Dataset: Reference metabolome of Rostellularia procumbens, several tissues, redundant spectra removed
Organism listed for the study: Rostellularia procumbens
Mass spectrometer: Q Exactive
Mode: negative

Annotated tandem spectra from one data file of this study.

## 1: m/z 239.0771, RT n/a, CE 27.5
59.014 (rel. int. 100) [C2H3O2-],
61.988 (rel. int. 27),
71.014 (rel. int. 22) [C3H3O2-],
85.029 (rel. int. 15) [C4H5O2-],
87.009 (rel. int. 18) [C3H3O3-],
89.024 (rel. int. 25) [C3H5O3-],
161.046 (rel. int. 13) [C6H9O5- (C2H6O3 lost)],
179.056 (rel. int. 62) [C6H11O6- (C2H4O2 lost)],
221.066 (rel. int. 15) [C8H13O7- (H2O lost)],
239.077 (rel. int. 22) [C8H15O8- (precursor)]
What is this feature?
Composition C8H15O8-; not identified further. Class: Organooxygen compounds. Confidence 1.00.

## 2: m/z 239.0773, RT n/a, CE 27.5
59.014 (rel. int. 100) [C2H3O2-],
61.988 (rel. int. 8),
71.014 (rel. int. 9) [C3H3O2-],
85.029 (rel. int. 12) [C4H5O2-],
87.009 (rel. int. 17) [C3H3O3-],
89.024 (rel. int. 14) [C3H5O3-],
161.046 (rel. int. 14) [C6H9O5- (C2H6O3 lost)],
179.056 (rel. int. 67) [C6H11O6- (C2H4O2 lost)],
221.067 (rel. int. 8) [C8H13O7- (H2O lost)],
239.077 (rel. int. 13) [C8H15O8- (precursor)]
Identity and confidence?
Composition C8H15O8-; not identified further. Class: Organooxygen compounds. Confidence 1.00.

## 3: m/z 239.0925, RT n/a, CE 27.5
59.014 (rel. int. 100) [C2H3O2-],
141.056 (rel. int. 9),
179.056 (rel. int. 7),
195.103 (rel. int. 34) [C11H15O3- (CO2 lost)],
239.092 (rel. int. 30) [C12H15O5- (precursor)]
Identity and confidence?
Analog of 12-hydroxyjasmonic acid (O=C(O)CC1CCC(=O)C1CC=CCCO); mass difference +13.9793, +O -H2. (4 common, 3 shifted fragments) That gives C12H16O5 ([M-H]-). The scaffold is a hypothesis.

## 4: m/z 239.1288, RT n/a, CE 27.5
195.139 (rel. int. 100) [C12H19O2- (CO2 lost)]
What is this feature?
Ion C13H19O4-, likely [M-H]- of C13H20O4; structure open. Confidence 0.98.

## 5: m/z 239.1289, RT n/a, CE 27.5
101.061 (rel. int. 8) [C5H9O2-],
109.066 (rel. int. 5) [C7H9O-],
111.082 (rel. int. 5) [C7H11O-],
139.040 (rel. int. 14) [C7H7O3-],
154.064 (rel. int. 32) [C8H10O3-•],
167.144 (rel. int. 9) [C11H19O- (C2O3 lost)],
179.108 (rel. int. 5) [C11H15O2- (C2H4O2 lost)],
195.139 (rel. int. 100) [C12H19O2- (CO2 lost)],
239.129 (rel. int. 9) [C13H19O4- (precursor)]
What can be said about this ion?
Ion C13H19O4-, likely [M-H]- of C13H20O4; structure open. Confidence 0.99.
Structure candidates for C13H20O4 [M-H]-, most likely first: 0.07 CC(C)CC(=O)C1=C(O)C(CC(C)C)OC1=O; 0.07 CC(C)(C)C(=O)C1(O)OC(=O)C=C1C(C)(C)C (in silico); 0.86 not listed

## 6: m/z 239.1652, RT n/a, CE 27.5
59.014 (rel. int. 13) [C2H3O2-],
179.056 (rel. int. 11),
183.139 (rel. int. 29) [C11H19O2- (C3H4O lost)],
195.139 (rel. int. 4) [C12H19O2- (C2H4O lost)],
209.155 (rel. int. 13) [C13H21O2- (CH2O lost)],
221.155 (rel. int. 59) [C14H21O2- (H2O lost)],
223.028 (rel. int. 18),
239.165 (rel. int. 100) [C14H23O3- (precursor)]
What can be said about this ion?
Composition C14H23O3-; not identified further. Confidence 1.00.

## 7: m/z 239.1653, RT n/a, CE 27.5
57.035 (rel. int. 4) [C3H5O-],
59.014 (rel. int. 11) [C2H3O2-],
113.097 (rel. int. 15) [C7H13O-],
154.064 (rel. int. 4) [C8H10O3-•],
179.056 (rel. int. 8),
195.139 (rel. int. 16) [C12H19O2- (C2H4O lost)],
195.175 (rel. int. 5) [C13H23O- (CO2 lost)],
211.170 (rel. int. 6) [C13H23O2- (CO lost)],
223.028 (rel. int. 9),
239.165 (rel. int. 100) [C14H23O3- (precursor)]
Identity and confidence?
Composition C14H23O3-; not identified further. Confidence 1.00.

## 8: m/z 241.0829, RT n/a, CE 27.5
59.014 (rel. int. 92) [C2H3O2-],
61.988 (rel. int. 17),
96.960 (rel. int. 7),
108.022 (rel. int. 5),
125.036 (rel. int. 11) [C5H5N2O2-],
139.004 (rel. int. 5),
151.051 (rel. int. 19) [C7H7N2O2- (C3H6O3 lost)],
152.918 (rel. int. 6),
226.063 (rel. int. 7),
241.084 (rel. int. 100) [C10H13N2O5- (precursor)]
Which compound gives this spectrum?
Composition C10H13N2O5-; not identified further. Confidence 0.99.

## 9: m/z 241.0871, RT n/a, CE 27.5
186.032 (rel. int. 72) [C11H6O3-•],
209.118 (rel. int. 3),
213.092 (rel. int. 6) [C14H13O2- (CO lost)],
218.022 (rel. int. 13),
223.076 (rel. int. 3) [C15H11O2- (H2O lost)],
226.064 (rel. int. 5),
241.087 (rel. int. 100) [C15H13O3- (precursor)]
Which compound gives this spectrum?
Composition C15H13O3-; not identified further. Confidence 1.00.

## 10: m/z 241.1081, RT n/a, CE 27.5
59.014 (rel. int. 7) [C2H3O2-],
179.108 (rel. int. 5) [C11H15O2- (CH2O3 lost)],
197.118 (rel. int. 100) [C11H17O3- (CO2 lost)],
223.097 (rel. int. 7) [C12H15O4- (H2O lost)],
241.108 (rel. int. 62) [C12H17O5- (precursor)]
What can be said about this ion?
Ion C12H17O5-, likely [M-H]- of C12H18O5; structure open. Confidence 0.98.

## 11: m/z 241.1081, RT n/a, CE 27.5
57.034 (rel. int. 6) [C3H5O-],
59.014 (rel. int. 100) [C2H3O2-],
119.086 (rel. int. 4) [C9H11-],
137.097 (rel. int. 9) [C9H13O-],
169.123 (rel. int. 11) [C10H17O2- (C2O3 lost)],
179.108 (rel. int. 5) [C11H15O2- (CH2O3 lost)],
181.087 (rel. int. 21) [C10H13O3- (C2H4O2 lost)],
197.118 (rel. int. 47) [C11H17O3- (CO2 lost)],
241.108 (rel. int. 26) [C12H17O5- (precursor)]
What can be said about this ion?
Composition C12H17O5-; not identified further. Confidence 1.00.

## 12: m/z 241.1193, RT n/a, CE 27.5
59.014 (rel. int. 6) [C2H3O2-],
70.030 (rel. int. 4) [C3H4NO-],
82.030 (rel. int. 29) [C4H4NO-],
112.040 (rel. int. 10) [C5H6NO2-],
130.087 (rel. int. 8) [C6H12NO2-],
141.103 (rel. int. 19) [C7H13N2O-],
161.025 (rel. int. 4),
197.130 (rel. int. 93) [C10H17N2O2- (CO2 lost)],
241.120 (rel. int. 100) [C11H17N2O4- (precursor)]
What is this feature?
Ion C11H17N2O4-, likely [M-H]- of C11H18N2O4; structure open. Class: Carboxylic acids and derivatives. Confidence 0.98.
Structure candidates for C11H18N2O4 [M-H]-, most likely first: 0.41 Pyroglutamylleucine, CC(C)CC(NC(=O)C1CCC(=O)N1)C(=O)O; 0.28 PyroglutamylIsoleucine, CCC(C)C(NC(=O)C1CCC(=O)N1)C(=O)O; 0.05 2-[(5-oxopyrrolidine-2-carbonyl)amino]hexanoic acid, CCCCC(NC(=O)C1CCC(=O)N1)C(=O)O; 0.26 not listed

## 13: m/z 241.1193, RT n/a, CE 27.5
70.030 (rel. int. 5) [C3H4NO-],
82.030 (rel. int. 22) [C4H4NO-],
112.040 (rel. int. 7) [C5H6NO2-],
127.051 (rel. int. 4) [C5H7N2O2-],
130.087 (rel. int. 9) [C6H12NO2-],
141.103 (rel. int. 17) [C7H13N2O-],
197.130 (rel. int. 73) [C10H17N2O2- (CO2 lost)],
241.119 (rel. int. 100) [C11H17N2O4- (precursor)]
What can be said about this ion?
Ion C11H17N2O4-, likely [M-H]- of C11H18N2O4; structure open. Class: Carboxylic acids and derivatives. Confidence 0.99.
Structure candidates for C11H18N2O4 [M-H]-, most likely first: 0.41 Pyroglutamylleucine, CC(C)CC(NC(=O)C1CCC(=O)N1)C(=O)O; 0.28 PyroglutamylIsoleucine, CCC(C)C(NC(=O)C1CCC(=O)N1)C(=O)O; 0.05 2-[(5-oxopyrrolidine-2-carbonyl)amino]hexanoic acid, CCCCC(NC(=O)C1CCC(=O)N1)C(=O)O; 0.26 not listed

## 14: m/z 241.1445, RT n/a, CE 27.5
57.034 (rel. int. 4) [C3H5O-],
59.014 (rel. int. 2) [C2H3O2-],
71.050 (rel. int. 2) [C4H7O-],
125.097 (rel. int. 2) [C8H13O-],
179.144 (rel. int. 30) [C12H19O- (CH2O3 lost)],
195.139 (rel. int. 2) [C12H19O2- (CH2O2 lost)],
197.155 (rel. int. 14) [C12H21O2- (CO2 lost)],
223.134 (rel. int. 30) [C13H19O3- (H2O lost)],
226.063 (rel. int. 1),
241.144 (rel. int. 100) [C13H21O4- (precursor)]
Which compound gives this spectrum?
Composition C13H21O4-; not identified further. Class: Fatty Acyls. Confidence 1.00.

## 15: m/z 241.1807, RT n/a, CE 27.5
59.014 (rel. int. 1) [C2H3O2-],
162.839 (rel. int. 1),
165.129 (rel. int. 3) [C11H17O- (C3H8O2 lost)],
195.176 (rel. int. 1) [C13H23O- (CH2O2 lost)],
197.154 (rel. int. 1) [C12H21O2- (C2H4O lost)],
211.170 (rel. int. 3) [C13H23O2- (CH2O lost)],
222.910 (rel. int. 1),
223.170 (rel. int. 9) [C14H23O2- (H2O lost)],
226.063 (rel. int. 1),
241.181 (rel. int. 100) [C14H25O3- (precursor)]
Best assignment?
Composition C14H25O3-; not identified further. Confidence 1.00.

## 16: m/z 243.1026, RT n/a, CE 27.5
172.053 (rel. int. 7),
183.081 (rel. int. 24) [C13H11O- (C2H4O2 lost)],
184.089 (rel. int. 7),
199.113 (rel. int. 100) [C14H15O- (CO2 lost)],
200.116 (rel. int. 4),
243.102 (rel. int. 56) [C15H15O3- (precursor)]
Which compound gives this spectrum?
Composition C15H15O3-; not identified further. Confidence 1.00.

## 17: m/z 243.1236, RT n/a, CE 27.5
59.014 (rel. int. 49) [C2H3O2-],
97.029 (rel. int. 28) [C5H5O2-],
109.066 (rel. int. 100) [C7H9O-],
135.081 (rel. int. 24) [C9H11O-],
163.113 (rel. int. 51) [C11H15O- (CH4O4 lost)],
199.097 (rel. int. 45) [C10H15O4- (C2H4O lost)],
207.103 (rel. int. 97) [C12H15O3- (2 H2O lost)],
215.129 (rel. int. 39) [C11H19O4- (CO lost)],
225.113 (rel. int. 60) [C12H17O4- (H2O lost)],
243.124 (rel. int. 27) [C12H19O5- (precursor)]
Annotation?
Composition C12H19O5-; not identified further. Confidence 1.00.

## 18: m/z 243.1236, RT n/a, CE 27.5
71.050 (rel. int. 4) [C4H7O-],
97.029 (rel. int. 7) [C5H5O2-],
99.009 (rel. int. 20) [C4H3O3- (piece *C(=O)CCC(=O)O)],
125.097 (rel. int. 6) [C8H13O-],
163.113 (rel. int. 11) [C11H15O- (CH4O4 lost)],
181.123 (rel. int. 25) [C11H17O2- (CH2O3 lost)],
199.134 (rel. int. 22) [C11H19O3- (CO2 lost)],
207.103 (rel. int. 47) [C12H15O3- (2 H2O lost)],
225.113 (rel. int. 83) [C12H17O4- (H2O lost)],
243.123 (rel. int. 100) [C12H19O5- (precursor)]
What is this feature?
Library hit: 4-Oxododecanedioic acid; C12H20O5; [M-H]-; O=C(O)CCCCCCCC(=O)CCC(=O)O. Class: Organic acids and derivatives > Keto acids and derivatives.

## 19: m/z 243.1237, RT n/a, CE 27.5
99.009 (rel. int. 7) [C4H3O3- (piece *C(=O)CCC(=O)O)],
125.097 (rel. int. 2) [C8H13O-],
163.113 (rel. int. 3) [C11H15O- (CH4O4 lost)],
181.123 (rel. int. 13) [C11H17O2- (CH2O3 lost)],
197.118 (rel. int. 2) [C11H17O3- (CH2O2 lost)],
199.134 (rel. int. 38) [C11H19O3- (CO2 lost)],
207.103 (rel. int. 12) [C12H15O3- (2 H2O lost)],
225.113 (rel. int. 25) [C12H17O4- (H2O lost)],
243.124 (rel. int. 100) [C12H19O5- (precursor)]
What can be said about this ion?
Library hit: 4-Oxododecanedioic acid; C12H20O5; [M-H]-; O=C(O)CCCCCCCC(=O)CCC(=O)O. Shorthand FA 12:2;O3. Class: Organic acids and derivatives > Keto acids and derivatives.

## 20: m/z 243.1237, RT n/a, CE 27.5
199.134 (rel. int. 100) [C11H19O3- (CO2 lost)],
243.123 (rel. int. 20) [C12H19O5- (precursor)]
Which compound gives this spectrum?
Composition C12H19O5-; not identified further. Confidence 1.00.
